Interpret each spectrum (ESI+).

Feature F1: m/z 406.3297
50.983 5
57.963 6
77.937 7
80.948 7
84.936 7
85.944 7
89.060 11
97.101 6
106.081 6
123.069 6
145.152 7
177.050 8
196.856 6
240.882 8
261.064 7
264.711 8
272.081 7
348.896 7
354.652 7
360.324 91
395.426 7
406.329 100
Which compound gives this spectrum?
The ion is C23H45NNaO3+. This ion alone may not settle the call. (p = 0.93). RT 499 s.

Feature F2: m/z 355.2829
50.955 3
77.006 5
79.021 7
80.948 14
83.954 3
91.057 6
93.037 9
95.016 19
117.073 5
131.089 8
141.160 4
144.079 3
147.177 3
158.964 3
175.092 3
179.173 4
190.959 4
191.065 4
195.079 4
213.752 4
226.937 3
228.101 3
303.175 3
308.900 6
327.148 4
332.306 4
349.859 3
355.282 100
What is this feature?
No annotation. RT 455 s.

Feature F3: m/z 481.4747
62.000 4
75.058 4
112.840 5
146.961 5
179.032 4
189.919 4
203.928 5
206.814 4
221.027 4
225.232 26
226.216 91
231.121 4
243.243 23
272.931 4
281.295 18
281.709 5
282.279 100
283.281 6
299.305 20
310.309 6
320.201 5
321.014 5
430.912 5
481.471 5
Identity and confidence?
C30H61N2O2+; most likely C30H60N2O2 as [M+H]+. No structure assigned. (p = 0.94). RT 582 s.
Possible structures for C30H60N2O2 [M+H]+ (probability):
  CCCCCCCCCCCCCCCC(=O)NCCNC(=O)CCCCCCCCCCC (in silico) (18%)
  none of these (82%)

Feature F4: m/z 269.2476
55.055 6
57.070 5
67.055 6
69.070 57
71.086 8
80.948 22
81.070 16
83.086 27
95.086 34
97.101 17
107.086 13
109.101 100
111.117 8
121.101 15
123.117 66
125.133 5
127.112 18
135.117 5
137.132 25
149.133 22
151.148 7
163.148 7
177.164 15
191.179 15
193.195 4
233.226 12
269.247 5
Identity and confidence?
C17H33O2+; most likely C17H32O2 as [M+H]+. No structure assigned. (p = 0.85). RT 398 s.
Possible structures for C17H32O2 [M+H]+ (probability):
  CC(O)CC1C(C)(O)CCC2C(C)(C)CCCC21C (16%)
  none of these (84%)

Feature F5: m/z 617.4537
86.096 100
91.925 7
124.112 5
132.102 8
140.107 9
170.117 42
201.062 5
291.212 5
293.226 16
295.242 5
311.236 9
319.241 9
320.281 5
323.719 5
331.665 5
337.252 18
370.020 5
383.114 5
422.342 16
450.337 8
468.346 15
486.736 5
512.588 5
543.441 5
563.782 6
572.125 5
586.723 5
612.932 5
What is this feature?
The ion is C36H61N2O6+. (p = 0.91). RT 345 s.

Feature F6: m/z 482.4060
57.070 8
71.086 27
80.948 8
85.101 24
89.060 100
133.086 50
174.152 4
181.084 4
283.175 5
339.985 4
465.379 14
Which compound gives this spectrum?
C25H56NO7+; most likely C25H52O7 as [M+NH4]+. No structure assigned. Class: Organooxygen compounds. (p = 0.96). RT 449 s.
Possible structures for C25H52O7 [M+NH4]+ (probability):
  CCCCCCCCCCCCCOCCOCCOCCOCCOCCOCCO (48%)
  none of these (52%)

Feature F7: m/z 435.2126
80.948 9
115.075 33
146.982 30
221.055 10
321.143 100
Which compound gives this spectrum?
C18H37NaO8P+; most likely C18H37O8P as [M+Na]+. No structure assigned. (p = 0.97). RT 371 s.
Possible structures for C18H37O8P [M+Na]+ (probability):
  bis(2-butoxyethyl) 2-(4-oxobutoxy)ethyl phosphate, CCCCOCCOP(=O)(OCCOCCCC)OCCOCCCC=O (11%)
  CCCCOCCOP(=O)(OCCOCCCC)OCCOC(=O)CCC (in silico) (8%)
  CCCCOCCOP(=O)(OCCOCCCC)OCCOC(=O)C(C)C (in silico) (3%)
  none of these (78%)

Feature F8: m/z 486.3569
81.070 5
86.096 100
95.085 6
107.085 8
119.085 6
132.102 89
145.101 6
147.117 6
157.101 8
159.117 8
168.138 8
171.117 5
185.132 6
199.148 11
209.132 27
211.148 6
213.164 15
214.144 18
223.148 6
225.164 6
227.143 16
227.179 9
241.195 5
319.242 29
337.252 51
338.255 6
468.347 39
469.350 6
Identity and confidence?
The ion is C30H48NO4+. Class: Steroids and steroid derivatives. (p = 1.00). RT 312 s.

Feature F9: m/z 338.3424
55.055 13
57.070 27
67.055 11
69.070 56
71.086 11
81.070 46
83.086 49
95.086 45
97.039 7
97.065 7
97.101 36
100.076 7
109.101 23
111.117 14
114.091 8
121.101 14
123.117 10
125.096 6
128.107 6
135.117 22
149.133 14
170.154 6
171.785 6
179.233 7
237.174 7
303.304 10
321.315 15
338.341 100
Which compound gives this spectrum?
Fragments: 97.101 C7H13+, 95.086 C7H11+, 83.086 C6H11+, 81.070 C6H9+, 69.070 C5H9+, 57.070 C4H9+. Level 3: C22H43NO | [M+H]+ | FA 22:1 amide or isomer. The chain is known only by its carbons and double bonds. Compound class: fatty acid amide. RT 498 s.

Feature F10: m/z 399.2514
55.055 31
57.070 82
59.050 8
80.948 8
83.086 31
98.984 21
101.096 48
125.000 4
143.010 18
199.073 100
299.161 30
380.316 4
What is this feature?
[M+H]+ of C18H39O7P: Tri(butoxyethyl)phosphate, CCCCOCCOP(=O)(OCCOCCCC)OCCOCCCC. (p = 0.97). RT 391 s.
Possible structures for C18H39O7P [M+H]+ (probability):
  Tri(butoxyethyl)phosphate, CCCCOCCOP(=O)(OCCOCCCC)OCCOCCCC (97%)
  none of these (3%)

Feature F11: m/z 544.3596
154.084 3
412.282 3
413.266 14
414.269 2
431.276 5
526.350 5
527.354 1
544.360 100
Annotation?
Neutral formula C30H51NO6 ([M+Na]+); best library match Ile-CA, SMILES CCC(C)C(NC(=O)CCC(C)C1CCC2C3C(O)CC4CC(O)CCC4(C)C3CC(O)C12C)C(=O)O. Isomers are not excluded. RT 313 s.

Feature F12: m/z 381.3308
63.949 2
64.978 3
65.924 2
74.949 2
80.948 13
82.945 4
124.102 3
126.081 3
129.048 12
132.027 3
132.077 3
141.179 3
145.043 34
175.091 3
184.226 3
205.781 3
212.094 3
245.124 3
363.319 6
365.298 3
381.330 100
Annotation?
No confident match or formula. RT 460 s.

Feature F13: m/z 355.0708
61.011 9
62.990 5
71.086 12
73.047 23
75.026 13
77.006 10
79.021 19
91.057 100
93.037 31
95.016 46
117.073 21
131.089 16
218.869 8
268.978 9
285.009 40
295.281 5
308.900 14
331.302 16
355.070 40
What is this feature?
Unknown. RT 494 s.

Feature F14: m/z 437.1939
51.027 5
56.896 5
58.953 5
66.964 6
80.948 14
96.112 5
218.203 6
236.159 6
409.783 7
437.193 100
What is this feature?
Unassigned. RT 333 s.

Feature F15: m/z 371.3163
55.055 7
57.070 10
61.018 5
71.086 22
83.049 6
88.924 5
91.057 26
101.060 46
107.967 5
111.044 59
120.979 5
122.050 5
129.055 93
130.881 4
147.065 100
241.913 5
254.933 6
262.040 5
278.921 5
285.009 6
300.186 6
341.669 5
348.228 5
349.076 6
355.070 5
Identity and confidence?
Tentative: Di(2-ethylhexyl) adipate (C22H42O4, [M+H]+), CCCCC(CC)COC(=O)CCCCC(=O)OCC(CC)CCCC, or a close isomer. Class: Fatty Acyls. RT 538 s.

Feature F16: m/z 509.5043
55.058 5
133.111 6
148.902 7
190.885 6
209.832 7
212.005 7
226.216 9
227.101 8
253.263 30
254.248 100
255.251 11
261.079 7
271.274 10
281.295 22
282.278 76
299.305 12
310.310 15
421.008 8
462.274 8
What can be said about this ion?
Peaks explained: 282.278 C18H36NO+, 254.248 C16H32NO+. C32H65N2O2+; most likely C32H64N2O2 as [M+H]+. No structure assigned. Class: Fatty Acyls. (p = 0.92). RT 621 s.
Possible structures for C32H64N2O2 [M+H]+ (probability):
  N-[2-(tetradecanoylamino)ethyl]hexadecanamide, CCCCCCCCCCCCCCCC(=O)NCCNC(=O)CCCCCCCCCCCCC (50%)
  none of these (50%)

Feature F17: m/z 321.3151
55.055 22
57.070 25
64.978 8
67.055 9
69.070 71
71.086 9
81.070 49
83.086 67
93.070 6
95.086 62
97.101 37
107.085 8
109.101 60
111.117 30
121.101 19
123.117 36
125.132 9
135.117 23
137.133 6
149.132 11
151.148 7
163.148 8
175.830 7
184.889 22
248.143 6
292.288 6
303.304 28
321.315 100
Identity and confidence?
Fragments: 83.086 C6H11+, 69.070 C5H9+. The ion is C22H41O+. Class: Fatty Acyls. (p = 1.00). RT 541 s.

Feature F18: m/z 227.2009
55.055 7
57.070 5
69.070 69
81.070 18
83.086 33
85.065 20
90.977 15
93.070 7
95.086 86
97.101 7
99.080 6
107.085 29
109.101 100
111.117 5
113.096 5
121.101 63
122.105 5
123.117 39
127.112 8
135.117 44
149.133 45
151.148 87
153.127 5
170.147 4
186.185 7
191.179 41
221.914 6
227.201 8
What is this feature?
C14H27O2+; most likely C14H26O2 as [M+H]+. No structure assigned. (p = 0.96). RT 334 s.

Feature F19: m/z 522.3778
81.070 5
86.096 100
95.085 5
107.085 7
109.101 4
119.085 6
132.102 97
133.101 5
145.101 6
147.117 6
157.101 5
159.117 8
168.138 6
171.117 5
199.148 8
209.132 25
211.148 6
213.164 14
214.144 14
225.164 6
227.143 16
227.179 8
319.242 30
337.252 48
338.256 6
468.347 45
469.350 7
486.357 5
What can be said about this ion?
Assigned ions: 468.347 C30H46NO3+, 132.102 C6H14NO2+, 86.096 C5H12N+. [M+H]+ of C30H51NO6: Leucocholic acid, CC(C)CC(NC(=O)CCC(C)C1CCC2C3C(O)CC4CC(O)CCC4(C)C3CC(O)C12C)C(=O)O, or an isomer much like it. Class: Steroids and steroid derivatives. (p = 0.95). RT 313 s.
Possible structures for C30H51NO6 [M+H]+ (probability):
  Leucocholic acid, CC(C)CC(NC(=O)CCC(C)C1CCC2C3C(O)CC4CC(O)CCC4(C)C3CC(O)C12C)C(=O)O (8%)
  Ile-CA, CCC(C)C(NC(=O)CCC(C)C1CCC2C3C(O)CC4CC(O)CCC4(C)C3CC(O)C12C)C(=O)O (6%)
  CC(CCC(=O)NCCCCCC(=O)O)C1CCC2C3C(O)CC4CC(O)CCC4(C)C3CC(O)C12C (6%)
  CCC(C)C(NC(=O)CCC(C)C1CCC2C3CC(O)C4CC(O)CCC4(C)C3CC(O)C12C)C(=O)O (3%)
  COC(=O)C(NC(=O)CCC(C)C1CCC2C3C(O)CC4CC(O)CCC4(C)C3CC(O)C12C)C(C)C (3%)
  none of these (74%)

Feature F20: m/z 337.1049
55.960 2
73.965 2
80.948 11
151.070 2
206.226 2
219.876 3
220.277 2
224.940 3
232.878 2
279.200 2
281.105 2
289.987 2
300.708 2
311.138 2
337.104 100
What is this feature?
No confident match or formula. RT 348 s.

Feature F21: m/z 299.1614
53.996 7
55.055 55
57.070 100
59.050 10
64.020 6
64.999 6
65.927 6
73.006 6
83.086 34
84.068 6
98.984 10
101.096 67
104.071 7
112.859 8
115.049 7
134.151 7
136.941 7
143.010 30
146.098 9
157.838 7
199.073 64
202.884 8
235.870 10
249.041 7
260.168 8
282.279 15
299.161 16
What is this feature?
Main product ions: 101.096 C6H13O+, 57.070 C4H9+. Tentative: Bis(2-butoxyethyl) hydrogen phosphate (C12H27O6P, [M+H]+), CCCCOCCOP(=O)(O)OCCOCCCC, or a close isomer. RT 392 s.

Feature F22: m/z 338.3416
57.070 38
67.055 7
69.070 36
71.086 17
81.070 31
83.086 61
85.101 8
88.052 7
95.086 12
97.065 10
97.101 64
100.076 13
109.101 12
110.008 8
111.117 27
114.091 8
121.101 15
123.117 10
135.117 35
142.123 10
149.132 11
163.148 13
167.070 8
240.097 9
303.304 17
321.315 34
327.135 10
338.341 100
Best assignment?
Tentative: FA 22:1 amide (C22H43NO, [M+H]+). RT 558 s.

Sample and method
Instrument: Q Exactive
Preparation in this study: Bile acid standards analysed by reverse-phase C18 UHPLC on a Thermo Q Exactive in positive electrospray mode with MS/MS; sulfadimethoxine internal standard.
Run type: standard
Material: cholic acid conjugated with Ile
Method: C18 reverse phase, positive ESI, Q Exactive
Project: ONR Primary Bile acids
